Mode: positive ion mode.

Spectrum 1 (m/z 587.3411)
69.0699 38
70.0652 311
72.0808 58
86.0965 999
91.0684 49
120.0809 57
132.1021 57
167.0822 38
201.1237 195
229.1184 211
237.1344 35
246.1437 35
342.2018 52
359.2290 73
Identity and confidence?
C26H47N6O9+; most likely C26H46N6O9 as [M+H]+. No structure assigned. Retention time: 4.6 min.

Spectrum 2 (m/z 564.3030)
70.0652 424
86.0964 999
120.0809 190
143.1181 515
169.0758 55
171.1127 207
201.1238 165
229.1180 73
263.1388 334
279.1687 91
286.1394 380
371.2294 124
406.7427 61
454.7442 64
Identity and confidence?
C27H42N5O8+; most likely C27H41N5O8 as [M+H]+. No structure assigned. Retention time: 4.7 min.

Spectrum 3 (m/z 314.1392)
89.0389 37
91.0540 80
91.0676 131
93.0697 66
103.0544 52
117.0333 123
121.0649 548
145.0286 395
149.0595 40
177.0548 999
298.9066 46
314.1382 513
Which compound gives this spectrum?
C18H19NO4, seen as [M+H]+. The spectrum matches feruloyltyramine, COc1cc(C=CC(=O)NCCc2ccc(O)cc2)ccc1O (MSI level 2). Regioisomers cannot be ruled out by MS2. Class: Phenols. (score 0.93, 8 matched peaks). Retention time: 4.8 min.

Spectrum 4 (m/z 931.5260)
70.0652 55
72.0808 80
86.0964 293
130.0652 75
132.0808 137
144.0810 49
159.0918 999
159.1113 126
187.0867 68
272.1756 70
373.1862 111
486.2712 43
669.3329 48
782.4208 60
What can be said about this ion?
C44H71N10O12+; most likely C44H70N10O12 as [M+H]+. No structure assigned. Likely class: Polypeptides. Retention time: 4.9 min.

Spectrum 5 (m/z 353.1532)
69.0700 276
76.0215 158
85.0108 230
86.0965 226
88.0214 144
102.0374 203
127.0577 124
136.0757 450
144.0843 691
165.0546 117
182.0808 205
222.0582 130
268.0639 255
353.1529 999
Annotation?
C17H25N2O4S+; most likely C17H24N2O4S as [M+H]+. No structure assigned. Likely class: Carboxylic acids and derivatives. Retention time: 5.1 min.
Ranked candidates for C17H24N2O4S [M+H]+: CC(C)CC1NC(C(=O)NC(Cc2ccc(O)cc2)C(=O)O)CS1 (in silico): 9% | CC(C)(C)C1NC(C(=O)NC(Cc2ccc(O)cc2)C(=O)O)CS1 (in silico): 3% | something else: 88%

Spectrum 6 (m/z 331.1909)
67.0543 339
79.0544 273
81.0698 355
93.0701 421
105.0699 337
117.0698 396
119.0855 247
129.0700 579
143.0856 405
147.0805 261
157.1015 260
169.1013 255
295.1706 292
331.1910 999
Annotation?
The ion is C20H27O4+. Retention time: 5.1 min.

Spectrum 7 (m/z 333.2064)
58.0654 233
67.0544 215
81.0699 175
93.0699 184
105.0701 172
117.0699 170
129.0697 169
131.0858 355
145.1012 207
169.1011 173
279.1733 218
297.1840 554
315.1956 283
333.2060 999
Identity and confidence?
The ion is C20H29O4+. Retention time: 5.2 min.

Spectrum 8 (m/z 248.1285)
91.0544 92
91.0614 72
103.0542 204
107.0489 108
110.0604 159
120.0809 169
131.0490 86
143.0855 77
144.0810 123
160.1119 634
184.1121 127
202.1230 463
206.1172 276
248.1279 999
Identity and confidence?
C14H18NO3+; most likely C14H17NO3 as [M+H]+. No structure assigned. Likely class: Carboxylic acids and derivatives. Retention time: 5.4 min.
Ranked candidates for C14H17NO3 [M+H]+: 2-(4-oxopent-2-en-2-ylamino)-3-phenylpropanoic acid, CC(=O)C=C(C)NC(Cc1ccccc1)C(=O)O: 44% | something else: 56%

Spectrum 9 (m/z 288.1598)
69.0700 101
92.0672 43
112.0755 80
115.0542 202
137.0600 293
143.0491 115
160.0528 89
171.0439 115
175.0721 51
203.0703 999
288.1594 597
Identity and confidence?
The ion is C17H22NO3+. Likely class: Phenols. Retention time: 5.7 min.

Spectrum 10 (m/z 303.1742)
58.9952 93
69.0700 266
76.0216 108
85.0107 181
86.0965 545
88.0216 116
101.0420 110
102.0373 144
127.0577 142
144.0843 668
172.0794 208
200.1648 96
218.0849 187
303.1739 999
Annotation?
C14H27N2O3S+; most likely C14H26N2O3S as [M+H]+. No structure assigned. Likely class: Carboxylic acids and derivatives. Retention time: 5.9 min.

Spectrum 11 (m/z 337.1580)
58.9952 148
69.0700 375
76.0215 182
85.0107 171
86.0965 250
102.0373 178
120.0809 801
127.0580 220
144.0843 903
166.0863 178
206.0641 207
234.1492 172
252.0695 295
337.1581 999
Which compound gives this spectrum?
C17H25N2O3S+; most likely C17H24N2O3S as [M+H]+. No structure assigned. Likely class: Carboxylic acids and derivatives. Retention time: 6.1 min.
Ranked candidates for C17H24N2O3S [M+H]+: CC(C)CC1NC(C(=O)NC(Cc2ccccc2)C(=O)O)CS1 (in silico): 15% | something else: 85%

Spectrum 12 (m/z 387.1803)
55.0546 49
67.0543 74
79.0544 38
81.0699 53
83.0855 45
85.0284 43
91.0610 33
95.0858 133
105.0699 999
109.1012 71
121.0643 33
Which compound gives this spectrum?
Best ion formula, uncertain: C22H27O6+. Retention time: 6.1 min.

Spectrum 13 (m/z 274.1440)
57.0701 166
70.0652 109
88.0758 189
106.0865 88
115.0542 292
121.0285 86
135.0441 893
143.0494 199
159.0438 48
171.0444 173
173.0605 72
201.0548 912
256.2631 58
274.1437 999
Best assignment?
Neutral formula C16H19NO3 ([M+H]+); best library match Piperlonguminine, SMILES CC(C)CNC(=O)C=CC=Cc1ccc2c(c1)OCO2. Compound class: Benzodioxoles. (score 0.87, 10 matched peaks). Retention time: 6.2 min.

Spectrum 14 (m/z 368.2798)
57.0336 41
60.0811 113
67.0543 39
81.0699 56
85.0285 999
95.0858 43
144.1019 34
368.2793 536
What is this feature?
The ion is C21H38NO4+. Likely class: Fatty Acyls. Retention time: 6.2 min.

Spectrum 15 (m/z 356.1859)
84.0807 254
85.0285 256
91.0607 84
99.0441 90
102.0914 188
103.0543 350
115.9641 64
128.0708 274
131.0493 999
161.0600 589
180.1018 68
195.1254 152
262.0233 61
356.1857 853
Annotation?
The ion is C21H26NO4+. Likely class: Benzodioxoles. Retention time: 6.2 min.

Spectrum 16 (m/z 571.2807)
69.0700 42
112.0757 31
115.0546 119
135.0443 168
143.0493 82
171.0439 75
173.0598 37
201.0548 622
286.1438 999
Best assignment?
The ion is C34H39N2O6+. Likely class: Benzodioxoles. Retention time: 6.4 min.

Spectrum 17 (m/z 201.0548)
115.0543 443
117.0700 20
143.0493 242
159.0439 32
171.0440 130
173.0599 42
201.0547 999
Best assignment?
The ion is C12H9O3+. Likely class: Benzodioxoles. Retention time: 6.4 min.

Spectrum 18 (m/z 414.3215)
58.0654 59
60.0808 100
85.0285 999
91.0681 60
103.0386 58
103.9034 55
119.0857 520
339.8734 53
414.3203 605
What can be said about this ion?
[M+H]+ of CAR 16:1;O, C23H43NO5 (rule-based lipid annotation). Only the carbons, unsaturation and extra oxygens of the chain are known. Retention time: 6.5 min.

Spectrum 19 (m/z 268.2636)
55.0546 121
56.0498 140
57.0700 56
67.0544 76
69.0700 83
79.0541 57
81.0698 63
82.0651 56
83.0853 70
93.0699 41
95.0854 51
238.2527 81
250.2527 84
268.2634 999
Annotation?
The ion is C17H34NO+. Retention time: 6.5 min.

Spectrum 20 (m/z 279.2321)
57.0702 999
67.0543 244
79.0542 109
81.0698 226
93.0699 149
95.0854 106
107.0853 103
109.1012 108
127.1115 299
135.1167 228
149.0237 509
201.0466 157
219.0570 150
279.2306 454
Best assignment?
The ion is C18H31O2+. Retention time: 6.5 min.

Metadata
Source: Homo sapiens
Instrument: Q Exactive
Clinical group: cystic fibrosis
Treatment: before Trikafta
Project: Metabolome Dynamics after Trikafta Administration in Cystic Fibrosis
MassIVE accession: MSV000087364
